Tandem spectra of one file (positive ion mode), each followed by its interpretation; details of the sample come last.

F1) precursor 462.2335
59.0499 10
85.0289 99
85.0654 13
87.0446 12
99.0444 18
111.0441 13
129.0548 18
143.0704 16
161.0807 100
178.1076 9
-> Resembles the [M+NH4]+ spectrum of 2-Phenylethyl D-rutinoside (CC1OC(OCC2OC(OCCc3ccccc3)C(O)C(O)C2O)C(O)C(O)C1O, m/z 448.2177); the precursor differs by +CH2. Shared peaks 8, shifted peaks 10. Ion C21H36NO10+, neutral C21H32O10. The link is tentative. Elutes at 4.4 min.
Peaks: 178.1076 C7H16NO4+; 161.0807 C7H13O4+; 143.0704 C7H11O3+; 129.0548 C6H9O3+; 111.0441 C6H7O2+; 99.0444 C5H7O2+; 87.0446 C4H7O2+; 85.0654 C5H9O+; 85.0289 C4H5O2+; 59.0499 C3H7O+

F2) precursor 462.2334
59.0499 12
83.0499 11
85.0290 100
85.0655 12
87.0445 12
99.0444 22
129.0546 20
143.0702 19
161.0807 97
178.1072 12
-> Ion C21H36NO10+, likely [M+NH4]+ of C21H32O10; structure open. Estimated probability 0.98. Elutes at 4.4 min.
Peaks: 178.1072 C7H16NO4+; 161.0807 C7H13O4+; 143.0702 C7H11O3+; 129.0546 C6H9O3+; 99.0444 C5H7O2+; 87.0445 C4H7O2+; 85.0655 C5H9O+; 85.0290 C4H5O2+; 83.0499 C5H7O+; 59.0499 C3H7O+
Candidates for C21H32O10 [M+NH4]+, with the chance of each: 0.09 COC1C(O)C(C)OC(OC2C(OCCc3ccccc3)OC(CO)C(O)C2O)C1O (in silico); 0.08 COC1C(O)C(C)OC(OCC2OC(OCCc3ccccc3)C(O)C(O)C2O)C1O (in silico); 0.83 none of these

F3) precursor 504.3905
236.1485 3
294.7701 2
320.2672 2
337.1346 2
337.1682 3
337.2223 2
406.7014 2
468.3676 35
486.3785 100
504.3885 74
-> Best ion formula, uncertain: C27H54NO7+. Estimated probability 0.65. Elutes at 6.1 min.
Peaks: 504.3885 precursor; 486.3785 C27H52NO6+ (loss of H2O); 468.3676 C27H50NO5+ (loss of 2 H2O)

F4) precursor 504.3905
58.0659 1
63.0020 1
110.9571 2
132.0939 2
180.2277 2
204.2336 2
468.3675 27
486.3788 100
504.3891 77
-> Best ion formula, uncertain: C27H54NO7+. Estimated probability 0.72. Elutes at 6.1 min.
Peaks: 504.3891 precursor; 486.3788 C27H52NO6+ (loss of H2O); 468.3675 C27H50NO5+ (loss of 2 H2O)
Candidates for C27H53NO7 [M+H]+, with the chance of each: 0.20 2,3,4,5,6-pentahydroxy-N-(2-oxohenicosyl)hexanamide, CCCCCCCCCCCCCCCCCCCC(=O)CNC(=O)C(O)C(O)C(O)C(O)CO; 0.80 none of these

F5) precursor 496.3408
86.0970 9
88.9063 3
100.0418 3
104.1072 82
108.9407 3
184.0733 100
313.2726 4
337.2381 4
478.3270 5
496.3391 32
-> [M+H]+ of LPC 16:0, C24H50NO7P (rule-based lipid annotation). Elutes at 6.1 min.
Peaks: 496.3391 precursor; 184.0733 C5H15NO4P+; 104.1072 C5H14NO+; 86.0970 C5H12N+

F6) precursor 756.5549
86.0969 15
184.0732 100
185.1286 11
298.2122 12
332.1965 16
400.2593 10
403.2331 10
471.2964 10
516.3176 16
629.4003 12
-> PC 34:3, C42H78NO8P, [M+H]+; phosphatidylcholine by its class-specific fragments. Only the total of carbons and double bonds is known. Elutes at 6.2 min.
Peaks: 184.0732 C5H15NO4P+; 86.0969 C5H12N+

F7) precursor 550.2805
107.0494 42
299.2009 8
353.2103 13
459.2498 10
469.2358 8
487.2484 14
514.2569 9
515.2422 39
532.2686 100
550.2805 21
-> The ion is C32H40NO7+. Estimated probability 0.99. Elutes at 6.2 min.
Peaks: 550.2805 precursor; 532.2686 C32H38NO6+ (loss of H2O); 515.2422 C32H35O6+ (loss of H2O + NH3); 514.2569 C32H36NO5+ (loss of 2 H2O); 487.2484 C31H35O5+ (loss of CH5NO2); 469.2358 C31H33O4+ (loss of CH7NO3); 353.2103 C23H29O3+ (loss of C9H11NO4); 299.2009 C20H27O2+; 107.0494 C7H7O+

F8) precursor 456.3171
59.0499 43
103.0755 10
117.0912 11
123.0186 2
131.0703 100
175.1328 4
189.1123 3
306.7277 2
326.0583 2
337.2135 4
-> Ion C21H46NO9+, likely [M+NH4]+ of C21H42O9; structure open. Class: Organooxygen compounds. Estimated probability 0.99. Elutes at 6.2 min.
Peaks: 175.1328 C9H19O3+; 131.0703 C6H11O3+; 117.0912 C6H13O2+; 103.0755 C5H11O2+; 59.0499 C3H7O+
Candidates for C21H42O9 [M+NH4]+, with the chance of each: 0.15 CC(O)COC(C)COC(C)COC(C)COC(C)COC(C)COC(C)C(=O)O (in silico); 0.05 CC(O)COC(C)COC(C)COC(C)COC(C)COC(C)COCCC(=O)O; 0.80 none of these

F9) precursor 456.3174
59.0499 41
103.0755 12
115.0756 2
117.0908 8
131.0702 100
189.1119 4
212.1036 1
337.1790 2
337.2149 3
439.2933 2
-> Ion C21H46NO9+, likely [M+NH4]+ of C21H42O9; structure open. Class: Organooxygen compounds. Estimated probability 0.99. Elutes at 6.3 min.
Peaks: 189.1119 C9H17O4+; 131.0702 C6H11O3+; 117.0908 C6H13O2+; 103.0755 C5H11O2+; 59.0499 C3H7O+
Candidates for C21H42O9 [M+NH4]+, with the chance of each: 0.15 CC(O)COC(C)COC(C)COC(C)COC(C)COC(C)COC(C)C(=O)O (in silico); 0.05 CC(O)COC(C)COC(C)COC(C)COC(C)COC(C)COCCC(=O)O; 0.80 none of these

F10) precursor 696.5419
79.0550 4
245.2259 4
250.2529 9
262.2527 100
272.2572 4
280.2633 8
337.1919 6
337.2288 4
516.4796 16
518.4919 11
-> Ion C40H74NO8+, likely [M+H]+ of C40H73NO8; structure open. Class: Sphingolipids. Estimated probability 0.95. Elutes at 6.3 min.
Peaks: 518.4919 C34H64NO2+ (loss of C6H10O6); 516.4796 C34H62NO2+ (loss of C6H12O6); 280.2633 C18H34NO+; 272.2572 C16H34NO2+; 262.2527 C18H32N+; 250.2529 C17H32N+; 245.2259 C18H29+; 79.0550 C6H7+

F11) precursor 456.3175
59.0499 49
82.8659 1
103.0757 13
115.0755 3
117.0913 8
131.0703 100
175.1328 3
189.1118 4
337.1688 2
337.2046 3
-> Ion C21H46NO9+, likely [M+NH4]+ of C21H42O9; structure open. Class: Organooxygen compounds. Estimated probability 0.99. Elutes at 6.3 min.
Peaks: 131.0703 C6H11O3+; 117.0913 C6H13O2+; 103.0757 C5H11O2+; 59.0499 C3H7O+
Candidates for C21H42O9 [M+NH4]+, with the chance of each: 0.15 CC(O)COC(C)COC(C)COC(C)COC(C)COC(C)COC(C)C(=O)O (in silico); 0.05 CC(O)COC(C)COC(C)COC(C)COC(C)COC(C)COCCC(=O)O; 0.80 none of these

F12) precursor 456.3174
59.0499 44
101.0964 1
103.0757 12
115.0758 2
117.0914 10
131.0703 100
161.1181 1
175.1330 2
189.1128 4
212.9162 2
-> Ion C21H46NO9+, likely [M+NH4]+ of C21H42O9; structure open. Class: Organooxygen compounds. Estimated probability 0.99. Elutes at 6.3 min.
Peaks: 189.1128 C9H17O4+; 131.0703 C6H11O3+; 117.0914 C6H13O2+; 103.0757 C5H11O2+; 59.0499 C3H7O+
Candidates for C21H42O9 [M+NH4]+, with the chance of each: 0.15 CC(O)COC(C)COC(C)COC(C)COC(C)COC(C)COC(C)C(=O)O (in silico); 0.05 CC(O)COC(C)COC(C)COC(C)COC(C)COC(C)COCCC(=O)O; 0.80 none of these

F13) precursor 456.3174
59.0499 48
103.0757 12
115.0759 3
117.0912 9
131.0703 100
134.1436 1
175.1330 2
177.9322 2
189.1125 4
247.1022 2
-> Ion C21H46NO9+, likely [M+NH4]+ of C21H42O9; structure open. Class: Organooxygen compounds. Estimated probability 0.99. Elutes at 6.3 min.
Peaks: 189.1125 C9H17O4+; 131.0703 C6H11O3+; 117.0912 C6H13O2+; 103.0757 C5H11O2+; 59.0499 C3H7O+
Candidates for C21H42O9 [M+NH4]+, with the chance of each: 0.15 CC(O)COC(C)COC(C)COC(C)COC(C)COC(C)COC(C)C(=O)O (in silico); 0.05 CC(O)COC(C)COC(C)COC(C)COC(C)COC(C)COCCC(=O)O; 0.80 none of these

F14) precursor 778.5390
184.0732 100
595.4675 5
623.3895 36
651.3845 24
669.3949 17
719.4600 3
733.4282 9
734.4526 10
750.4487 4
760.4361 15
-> Ion C44H77NO8P+, likely [M+H]+ of C44H76NO8P; structure open. Class: Glycerophospholipids. Estimated probability 0.93. Elutes at 6.4 min.
Peaks: 184.0732 C5H15NO4P+

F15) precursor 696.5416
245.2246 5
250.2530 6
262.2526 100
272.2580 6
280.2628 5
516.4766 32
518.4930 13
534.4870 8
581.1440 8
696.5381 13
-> Ion C40H74NO8+, likely [M+H]+ of C40H73NO8; structure open. Class: Sphingolipids. Estimated probability 0.96. Elutes at 6.6 min.
Peaks: 696.5381 precursor; 534.4870 C34H64NO3+ (loss of C6H10O5); 518.4930 C34H64NO2+ (loss of C6H10O6); 516.4766 C34H62NO2+ (loss of C6H12O6); 280.2628 C18H34NO+; 272.2580 C16H34NO2+; 262.2526 C18H32N+; 250.2530 C17H32N+

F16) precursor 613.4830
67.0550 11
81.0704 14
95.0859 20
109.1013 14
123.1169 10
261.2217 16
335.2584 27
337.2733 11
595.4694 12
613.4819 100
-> Ion C39H65O5+, likely [M+H]+ of C39H64O5; structure open. Class: Glycerolipids. Estimated probability 0.94. Elutes at 6.6 min.
Peaks: 613.4819 precursor; 337.2733 C21H37O3+; 335.2584 C21H35O3+; 261.2217 C18H29O+; 123.1169 C9H15+; 109.1013 C8H13+; 95.0859 C7H11+; 81.0704 C6H9+; 67.0550 C5H7+

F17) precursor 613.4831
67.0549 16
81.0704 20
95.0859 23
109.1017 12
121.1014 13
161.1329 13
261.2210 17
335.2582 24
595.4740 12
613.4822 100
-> Ion C39H65O5+, likely [M+H]+ of C39H64O5; structure open. Estimated probability 0.94. Elutes at 6.6 min.
Peaks: 613.4822 precursor; 595.4740 C39H63O4+ (loss of H2O); 335.2582 C21H35O3+; 261.2210 C18H29O+; 161.1329 C12H17+; 121.1014 C9H13+; 109.1017 C8H13+; 95.0859 C7H11+; 81.0704 C6H9+; 67.0549 C5H7+

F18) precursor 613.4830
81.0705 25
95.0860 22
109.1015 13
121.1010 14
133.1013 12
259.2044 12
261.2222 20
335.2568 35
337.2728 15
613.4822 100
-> Ion C39H65O5+, likely [M+H]+ of C39H64O5; structure open. Class: Glycerolipids. Estimated probability 0.95. Elutes at 6.7 min.
Peaks: 613.4822 precursor; 337.2728 C21H37O3+; 335.2568 C21H35O3+; 261.2222 C18H29O+; 133.1013 C10H13+; 121.1010 C9H13+; 109.1015 C8H13+; 95.0860 C7H11+; 81.0705 C6H9+

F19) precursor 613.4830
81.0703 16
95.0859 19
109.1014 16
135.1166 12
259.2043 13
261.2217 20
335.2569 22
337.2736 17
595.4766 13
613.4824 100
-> Ion C39H65O5+, likely [M+H]+ of C39H64O5; structure open. Class: Glycerolipids. Estimated probability 0.94. Elutes at 6.7 min.
Peaks: 613.4824 precursor; 337.2736 C21H37O3+; 335.2569 C21H35O3+; 261.2217 C18H29O+; 135.1166 C10H15+; 109.1014 C8H13+; 95.0859 C7H11+; 81.0703 C6H9+

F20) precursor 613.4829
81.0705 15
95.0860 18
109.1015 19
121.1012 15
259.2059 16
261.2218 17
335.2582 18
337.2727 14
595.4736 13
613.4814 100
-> The ion is C39H65O5+. Class: Glycerolipids. Estimated probability 1.00. Elutes at 6.7 min.
Peaks: 613.4814 precursor; 595.4736 C39H63O4+ (loss of H2O); 337.2727 C21H37O3+; 335.2582 C21H35O3+; 261.2218 C18H29O+; 259.2059 C18H27O+; 121.1012 C9H13+; 109.1015 C8H13+; 95.0860 C7H11+; 81.0705 C6H9+

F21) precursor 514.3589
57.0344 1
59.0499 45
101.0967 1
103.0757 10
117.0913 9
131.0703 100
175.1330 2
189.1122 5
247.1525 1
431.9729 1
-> Ion C24H52NO10+, likely [M+NH4]+ of C24H48O10; structure open. Estimated probability 0.98. Elutes at 6.7 min.
Peaks: 189.1122 C9H17O4+; 131.0703 C6H11O3+; 117.0913 C6H13O2+; 103.0757 C5H11O2+; 59.0499 C3H7O+
Candidates for C24H48O10 [M+NH4]+, with the chance of each: 0.16 CC(O)COC(C)COC(C)COC(C)COC(C)COC(C)COC(C)COC(C)C(=O)O (in silico); 0.08 CC(O)COC(C)COC(C)COC(C)C(=O)OC(C)COC(C)COC(C)COC(C)CO; 0.04 CC(O)COC(C)COC(C)COC(C)COC(C)COC(C)COC(C)COCCC(=O)O; 0.72 none of these

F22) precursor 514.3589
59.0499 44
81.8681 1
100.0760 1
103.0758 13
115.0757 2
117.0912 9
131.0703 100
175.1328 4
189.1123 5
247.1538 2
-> Ion C24H52NO10+, likely [M+NH4]+ of C24H48O10; structure open. Estimated probability 0.98. Elutes at 6.7 min.
Peaks: 189.1123 C9H17O4+; 175.1328 C9H19O3+; 131.0703 C6H11O3+; 117.0912 C6H13O2+; 103.0758 C5H11O2+; 59.0499 C3H7O+
Candidates for C24H48O10 [M+NH4]+, with the chance of each: 0.16 CC(O)COC(C)COC(C)COC(C)COC(C)COC(C)COC(C)COC(C)C(=O)O (in silico); 0.08 CC(O)COC(C)COC(C)COC(C)C(=O)OC(C)COC(C)COC(C)COC(C)CO; 0.04 CC(O)COC(C)COC(C)COC(C)COC(C)COC(C)COC(C)COCCC(=O)O; 0.72 none of these

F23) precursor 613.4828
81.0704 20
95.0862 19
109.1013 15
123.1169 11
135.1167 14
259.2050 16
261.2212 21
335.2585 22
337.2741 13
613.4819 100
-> The ion is C39H65O5+. Class: Glycerolipids. Estimated probability 1.00. Elutes at 6.8 min.
Peaks: 613.4819 precursor; 337.2741 C21H37O3+; 335.2585 C21H35O3+; 261.2212 C18H29O+; 259.2050 C18H27O+; 135.1167 C10H15+; 123.1169 C9H15+; 109.1013 C8H13+; 95.0862 C7H11+; 81.0704 C6H9+

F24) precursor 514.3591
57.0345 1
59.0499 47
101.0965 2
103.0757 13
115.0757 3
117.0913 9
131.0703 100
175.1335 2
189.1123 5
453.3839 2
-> Ion C24H52NO10+, likely [M+NH4]+ of C24H48O10; structure open. Estimated probability 0.98. Elutes at 6.8 min.
Peaks: 189.1123 C9H17O4+; 131.0703 C6H11O3+; 117.0913 C6H13O2+; 103.0757 C5H11O2+; 59.0499 C3H7O+
Candidates for C24H48O10 [M+NH4]+, with the chance of each: 0.16 CC(O)COC(C)COC(C)COC(C)COC(C)COC(C)COC(C)COC(C)C(=O)O (in silico); 0.08 CC(O)COC(C)COC(C)COC(C)C(=O)OC(C)COC(C)COC(C)COC(C)CO; 0.04 CC(O)COC(C)COC(C)COC(C)COC(C)COC(C)COC(C)COCCC(=O)O; 0.72 none of these

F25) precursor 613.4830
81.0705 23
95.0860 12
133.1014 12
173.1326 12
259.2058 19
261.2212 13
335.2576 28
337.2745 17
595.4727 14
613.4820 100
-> The ion is C39H65O5+. Class: Glycerolipids. Estimated probability 1.00. Elutes at 6.8 min.
Peaks: 613.4820 precursor; 595.4727 C39H63O4+ (loss of H2O); 337.2745 C21H37O3+; 335.2576 C21H35O3+; 261.2212 C18H29O+; 259.2058 C18H27O+; 173.1326 C13H17+; 133.1014 C10H13+; 95.0860 C7H11+; 81.0705 C6H9+

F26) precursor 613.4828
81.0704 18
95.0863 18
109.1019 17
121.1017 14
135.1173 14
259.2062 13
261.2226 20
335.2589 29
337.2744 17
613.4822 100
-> The ion is C39H65O5+. Class: Glycerolipids. Estimated probability 1.00. Elutes at 6.8 min.
Peaks: 613.4822 precursor; 337.2744 C21H37O3+; 335.2589 C21H35O3+; 261.2226 C18H29O+; 259.2062 C18H27O+; 135.1173 C10H15+; 121.1017 C9H13+; 109.1019 C8H13+; 95.0863 C7H11+; 81.0704 C6H9+

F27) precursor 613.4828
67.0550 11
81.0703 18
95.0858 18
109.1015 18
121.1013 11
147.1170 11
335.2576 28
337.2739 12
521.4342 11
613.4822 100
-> The ion is C39H65O5+. Class: Glycerolipids. Estimated probability 1.00. Elutes at 6.8 min.
Peaks: 613.4822 precursor; 521.4342 C36H57O2+ (loss of C3H8O3); 337.2739 C21H37O3+; 335.2576 C21H35O3+; 147.1170 C11H15+; 121.1013 C9H13+; 109.1015 C8H13+; 95.0858 C7H11+; 81.0703 C6H9+; 67.0550 C5H7+

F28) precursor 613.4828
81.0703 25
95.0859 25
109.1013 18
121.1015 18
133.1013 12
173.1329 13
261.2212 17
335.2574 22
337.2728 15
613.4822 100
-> The ion is C39H65O5+. Class: Glycerolipids. Estimated probability 1.00. Elutes at 6.8 min.
Peaks: 613.4822 precursor; 337.2728 C21H37O3+; 335.2574 C21H35O3+; 261.2212 C18H29O+; 173.1329 C13H17+; 133.1013 C10H13+; 121.1015 C9H13+; 109.1013 C8H13+; 95.0859 C7H11+; 81.0703 C6H9+

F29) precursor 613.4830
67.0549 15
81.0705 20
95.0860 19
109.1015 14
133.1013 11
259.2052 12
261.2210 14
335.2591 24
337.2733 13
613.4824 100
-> The ion is C39H65O5+. Estimated probability 1.00. Elutes at 6.9 min.
Peaks: 613.4824 precursor; 337.2733 C21H37O3+; 335.2591 C21H35O3+; 261.2210 C18H29O+; 259.2052 C18H27O+; 133.1013 C10H13+; 109.1015 C8H13+; 95.0860 C7H11+; 81.0705 C6H9+; 67.0549 C5H7+

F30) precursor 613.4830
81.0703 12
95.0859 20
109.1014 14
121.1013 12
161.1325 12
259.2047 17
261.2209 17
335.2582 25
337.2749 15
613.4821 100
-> The ion is C39H65O5+. Class: Glycerolipids. Estimated probability 1.00. Elutes at 6.9 min.
Peaks: 613.4821 precursor; 337.2749 C21H37O3+; 335.2582 C21H35O3+; 261.2209 C18H29O+; 259.2047 C18H27O+; 161.1325 C12H17+; 121.1013 C9H13+; 109.1014 C8H13+; 95.0859 C7H11+; 81.0703 C6H9+

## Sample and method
Organism or sample type: Dioon edule
Instrument: Orbitrap Fusion
Study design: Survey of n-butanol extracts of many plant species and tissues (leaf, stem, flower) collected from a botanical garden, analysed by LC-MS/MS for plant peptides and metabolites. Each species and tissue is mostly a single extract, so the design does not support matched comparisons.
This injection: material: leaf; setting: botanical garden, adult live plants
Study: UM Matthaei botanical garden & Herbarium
Tags: Plant peptides
Accession: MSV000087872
